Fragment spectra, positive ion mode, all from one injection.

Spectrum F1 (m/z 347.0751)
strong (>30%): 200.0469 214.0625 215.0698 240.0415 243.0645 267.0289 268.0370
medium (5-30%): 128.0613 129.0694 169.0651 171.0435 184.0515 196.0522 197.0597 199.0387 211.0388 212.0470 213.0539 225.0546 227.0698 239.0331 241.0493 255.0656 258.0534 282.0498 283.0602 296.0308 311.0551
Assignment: Ion formula C17H15O8+; adduct and structure open. Confidence 1.00. Elutes at 6.0 min.

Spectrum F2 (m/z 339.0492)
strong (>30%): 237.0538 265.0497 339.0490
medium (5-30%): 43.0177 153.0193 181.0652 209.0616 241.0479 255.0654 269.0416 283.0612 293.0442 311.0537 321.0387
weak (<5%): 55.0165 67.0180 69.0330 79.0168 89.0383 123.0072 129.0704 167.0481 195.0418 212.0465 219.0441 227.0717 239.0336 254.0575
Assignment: Likely formula C18H10O7 ([M+H]+, ion C18H11O7+). Confidence 0.95. Elutes at 6.1 min.
Structure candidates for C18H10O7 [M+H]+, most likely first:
- O=C1c2cc(O)c(O)c(O)c2C(=O)c2c1cc1cc(O)ccc1c2O (in silico): 6%
- Cc1cc2cc3c(c(O)c2c(=O)o1)C(=O)c1c(O)cc(O)cc1C3=O: 4%
- O=C1C2=CC=CC(=O)C2(O)C(=O)c2c1cc1c(c2O)C2C=COC2O1: 4%
- none of these: 86%

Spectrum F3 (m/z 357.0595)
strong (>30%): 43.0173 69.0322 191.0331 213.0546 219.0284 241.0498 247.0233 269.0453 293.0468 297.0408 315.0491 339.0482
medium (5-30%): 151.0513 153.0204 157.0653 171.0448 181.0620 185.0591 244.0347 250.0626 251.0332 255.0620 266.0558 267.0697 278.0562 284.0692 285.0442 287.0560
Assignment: Likely formula C18H12O8 ([M+H]+, ion C18H13O8+). Confidence 0.95. Elutes at 6.1 min.

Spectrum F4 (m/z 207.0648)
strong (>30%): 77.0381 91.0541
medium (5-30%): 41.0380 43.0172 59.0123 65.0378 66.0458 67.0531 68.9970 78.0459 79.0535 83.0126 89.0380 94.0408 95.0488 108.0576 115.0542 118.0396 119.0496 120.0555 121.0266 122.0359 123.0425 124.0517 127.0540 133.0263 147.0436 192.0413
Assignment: Ion formula C11H11O4+; adduct and structure open. Confidence 1.00. Elutes at 6.1 min.

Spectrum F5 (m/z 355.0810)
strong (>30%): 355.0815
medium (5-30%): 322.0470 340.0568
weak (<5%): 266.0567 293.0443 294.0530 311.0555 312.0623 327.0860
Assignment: Likely formula C19H14O7 ([M+H]+, ion C19H15O7+). Confidence 0.97. Elutes at 6.7 min.
Structure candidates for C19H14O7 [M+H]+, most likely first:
- COc1c2c(c3oc4cccc(O)c4c(=O)c3c1OC)C1C=COC1O2: 16%
- COc1ccc(O)c2c(=O)c3c(OC)c4c(cc3oc12)C1C=COC1O4: 7%
- COc1cccc2oc3c4c(c(O)c(OC)c3c(=O)c12)OC1OC=CC41 (in silico): 6%
- COc1c(O)ccc2oc3c4c(cc(OC)c3c(=O)c12)OC1OC=CC41 (in silico): 4%
- none of these: 67%

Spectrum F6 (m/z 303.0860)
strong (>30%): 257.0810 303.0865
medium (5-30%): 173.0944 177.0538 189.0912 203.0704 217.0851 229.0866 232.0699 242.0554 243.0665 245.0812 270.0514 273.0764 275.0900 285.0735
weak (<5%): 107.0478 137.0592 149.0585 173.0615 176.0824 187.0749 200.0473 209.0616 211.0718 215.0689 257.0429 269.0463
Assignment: Likely formula C16H14O6 ([M+H]+, ion C16H15O6+). Confidence 0.93. Elutes at 6.9 min.

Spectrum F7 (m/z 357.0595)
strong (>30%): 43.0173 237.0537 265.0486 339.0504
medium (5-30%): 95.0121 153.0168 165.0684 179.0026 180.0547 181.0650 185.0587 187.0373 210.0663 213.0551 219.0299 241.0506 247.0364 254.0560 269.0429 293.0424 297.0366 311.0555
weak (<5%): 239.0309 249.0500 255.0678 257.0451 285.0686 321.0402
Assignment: Ion formula C18H13O8+; adduct and structure open. Confidence 1.00. Elutes at 7.0 min.

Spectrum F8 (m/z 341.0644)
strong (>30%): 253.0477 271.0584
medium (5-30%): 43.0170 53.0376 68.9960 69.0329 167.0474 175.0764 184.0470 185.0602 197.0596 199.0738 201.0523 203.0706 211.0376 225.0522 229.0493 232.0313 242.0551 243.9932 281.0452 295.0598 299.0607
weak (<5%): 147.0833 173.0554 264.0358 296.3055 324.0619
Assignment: Likely formula C18H12O7 ([M+H]+, ion C18H13O7+). Confidence 0.92. Elutes at 7.0 min.
Structure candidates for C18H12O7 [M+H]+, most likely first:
- O=C1C=C(O)Cc2c1c(O)c1c(O)c3c(cc1c2O)OC1OC=CC31: 47%
- none of these: 53%

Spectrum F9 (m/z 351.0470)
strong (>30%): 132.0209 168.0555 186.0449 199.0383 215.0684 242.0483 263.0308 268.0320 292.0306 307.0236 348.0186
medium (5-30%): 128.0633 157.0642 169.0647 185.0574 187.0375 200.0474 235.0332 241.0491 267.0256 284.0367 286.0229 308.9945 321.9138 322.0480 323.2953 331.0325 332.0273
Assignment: Ion formula C17H12NaO7+; adduct and structure open. Confidence 0.90. Elutes at 7.2 min.
Structure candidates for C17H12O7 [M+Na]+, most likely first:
- aflatoxin G1, COc1cc2c(c3oc(=O)c4c(c13)CCOC4=O)C1C=COC1O2: 43%
- Aflatoxin B1 exo-8,9-epoxide, COc1cc2c(c3oc(=O)c4c(c13)CCC4=O)C1C(O2)OC2OC21: 6%
- 2-(5,7-dihydroxy-4-oxo-2-phenylchromen-6-yl)oxyacetic acid, O=C(O)COc1c(O)cc2oc(-c3ccccc3)cc(=O)c2c1O: 4%
- none of these: 47%

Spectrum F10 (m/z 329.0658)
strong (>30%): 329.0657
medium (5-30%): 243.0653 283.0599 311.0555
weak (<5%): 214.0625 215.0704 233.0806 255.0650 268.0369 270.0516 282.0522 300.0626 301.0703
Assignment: Likely formula C17H12O7 ([M+H]+, ion C17H13O7+). Class: Coumarins and derivatives. Confidence 0.94. Elutes at 7.3 min.
Structure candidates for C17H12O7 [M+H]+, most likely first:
- aflatoxin G1, COc1cc2c(c3oc(=O)c4c(c13)CCOC4=O)C1C=COC1O2: 22%
- Aflatoxin M1, COc1cc2c(c3oc(=O)c4c(c13)CCC4=O)C1(O)C=COC1O2: 21%
- Aflatoxin Q1, COc1cc2c(c3oc(=O)c4c(c13)C(O)CC4=O)C1C=COC1O2: 16%
- Aflatoxin B1 exo-8,9-epoxide, COc1cc2c(c3oc(=O)c4c(c13)CCC4=O)C1C(O2)OC2OC21: 5%
- none of these: 36%

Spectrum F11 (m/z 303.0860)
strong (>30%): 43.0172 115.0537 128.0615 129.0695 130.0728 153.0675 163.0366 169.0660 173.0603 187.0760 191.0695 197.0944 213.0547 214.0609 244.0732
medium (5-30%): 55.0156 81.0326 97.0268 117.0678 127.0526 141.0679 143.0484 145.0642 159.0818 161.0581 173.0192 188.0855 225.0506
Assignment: Likely formula C16H14O6 ([M+H]+, ion C16H15O6+). Confidence 1.00. Elutes at 7.3 min.
Structure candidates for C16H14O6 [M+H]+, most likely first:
- Nanaomycin A, CC1OC(CC(=O)O)CC2=C1C(=O)c1c(O)cccc1C2=O: 40%
- none of these: 60%

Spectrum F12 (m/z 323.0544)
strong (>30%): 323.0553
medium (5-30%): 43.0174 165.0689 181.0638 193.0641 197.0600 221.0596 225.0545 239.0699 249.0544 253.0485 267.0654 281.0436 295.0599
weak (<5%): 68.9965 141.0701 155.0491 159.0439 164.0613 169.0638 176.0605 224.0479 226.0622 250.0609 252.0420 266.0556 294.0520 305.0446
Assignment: Ion formula C18H11O6+; adduct and structure open. Confidence 1.00. Elutes at 7.5 min.

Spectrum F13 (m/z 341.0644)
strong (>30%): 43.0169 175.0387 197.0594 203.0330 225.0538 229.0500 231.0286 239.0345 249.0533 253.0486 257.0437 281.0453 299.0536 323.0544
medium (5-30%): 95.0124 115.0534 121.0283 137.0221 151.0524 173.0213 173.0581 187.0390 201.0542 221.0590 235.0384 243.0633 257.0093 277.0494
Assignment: Ion formula C18H13O7+; adduct and structure open. Confidence 1.00. Elutes at 7.5 min.

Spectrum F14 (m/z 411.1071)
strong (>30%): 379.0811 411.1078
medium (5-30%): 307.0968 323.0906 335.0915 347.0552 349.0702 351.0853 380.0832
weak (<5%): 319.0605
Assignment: Likely formula C22H18O8 ([M+H]+, ion C22H19O8+). Confidence 0.94. Elutes at 7.5 min.

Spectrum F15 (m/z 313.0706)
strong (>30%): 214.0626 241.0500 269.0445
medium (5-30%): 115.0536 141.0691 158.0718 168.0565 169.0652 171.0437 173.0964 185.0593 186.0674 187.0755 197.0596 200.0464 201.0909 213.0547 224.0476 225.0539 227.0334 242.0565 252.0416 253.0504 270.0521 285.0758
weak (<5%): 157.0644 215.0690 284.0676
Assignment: C17H12O6, seen as [M+H]+. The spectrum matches Aflatoxin b1, COc1cc2c(c3oc(=O)c4c(c13)CCC4=O)C1C=COC1O2 (MSI level 2). Belongs to Phenylpropanoids and polyketides > Coumarins and derivatives. Elutes at 7.6 min.

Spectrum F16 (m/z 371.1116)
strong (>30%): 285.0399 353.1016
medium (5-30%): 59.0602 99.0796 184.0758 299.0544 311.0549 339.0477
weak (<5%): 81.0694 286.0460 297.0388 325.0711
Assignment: Likely formula C20H18O7 ([M+H]+, ion C20H19O7+). Class: Anthracenes. Confidence 0.97. Elutes at 7.7 min.
Structure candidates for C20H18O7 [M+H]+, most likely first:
- Norsolorinic acid, CCCCCC(=O)c1c(O)cc2c(c1O)C(=O)c1c(O)cc(O)cc1C2=O: 35%
- 5'-epi-averufanin, CC1CCCC(c2c(O)cc3c(c2O)C(=O)c2c(O)cc(O)cc2C3=O)O1: 11%
- CC(O)CCC1COc2cc3c(c(O)c21)C(=O)c1c(O)cc(O)cc1C3=O: 4%
- none of these: 50%

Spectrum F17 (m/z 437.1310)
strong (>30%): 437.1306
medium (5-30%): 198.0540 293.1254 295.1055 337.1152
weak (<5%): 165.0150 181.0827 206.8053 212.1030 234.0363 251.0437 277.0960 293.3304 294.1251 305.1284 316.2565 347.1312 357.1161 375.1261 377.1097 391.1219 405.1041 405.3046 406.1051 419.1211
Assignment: Ion formula C21H22N2NaO7+; adduct and structure open. This ion alone may not settle the call. Confidence 0.93. Elutes at 7.8 min.

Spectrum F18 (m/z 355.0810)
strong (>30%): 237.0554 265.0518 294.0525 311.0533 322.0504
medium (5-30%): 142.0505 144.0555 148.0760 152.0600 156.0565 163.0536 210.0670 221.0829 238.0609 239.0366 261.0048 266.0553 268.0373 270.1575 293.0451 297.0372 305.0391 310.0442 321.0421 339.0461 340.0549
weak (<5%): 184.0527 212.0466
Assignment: Likely formula C19H14O7 ([M+H]+, ion C19H15O7+). Confidence 0.93. Elutes at 7.8 min.

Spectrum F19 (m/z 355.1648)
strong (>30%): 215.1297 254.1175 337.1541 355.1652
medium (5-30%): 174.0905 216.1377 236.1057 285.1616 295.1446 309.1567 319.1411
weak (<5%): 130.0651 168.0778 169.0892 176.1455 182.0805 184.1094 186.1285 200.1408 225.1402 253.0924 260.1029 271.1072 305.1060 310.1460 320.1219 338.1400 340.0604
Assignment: Ion formula C20H23N2O4+; adduct and structure open. Confidence 1.00. Elutes at 7.9 min.

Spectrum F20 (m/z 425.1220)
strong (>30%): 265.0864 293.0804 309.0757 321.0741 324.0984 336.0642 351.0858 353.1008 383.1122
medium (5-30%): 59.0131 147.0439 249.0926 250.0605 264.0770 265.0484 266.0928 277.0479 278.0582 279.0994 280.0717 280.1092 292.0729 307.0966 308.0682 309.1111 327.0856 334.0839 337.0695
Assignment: Ion formula C23H21O8+; adduct and structure open. Confidence 0.99. Elutes at 8.1 min.

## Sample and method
Species: Aspergillus section Flavi
MS platform: Agilent Quadrupole Time-of-Flight LC/MS
This injection: material: agar culture plugs; extract: isopropanol:ethyl acetate (1:3) with 1% formic acid; medium: Czapek yeast agar (CYA); time: 7 days
Data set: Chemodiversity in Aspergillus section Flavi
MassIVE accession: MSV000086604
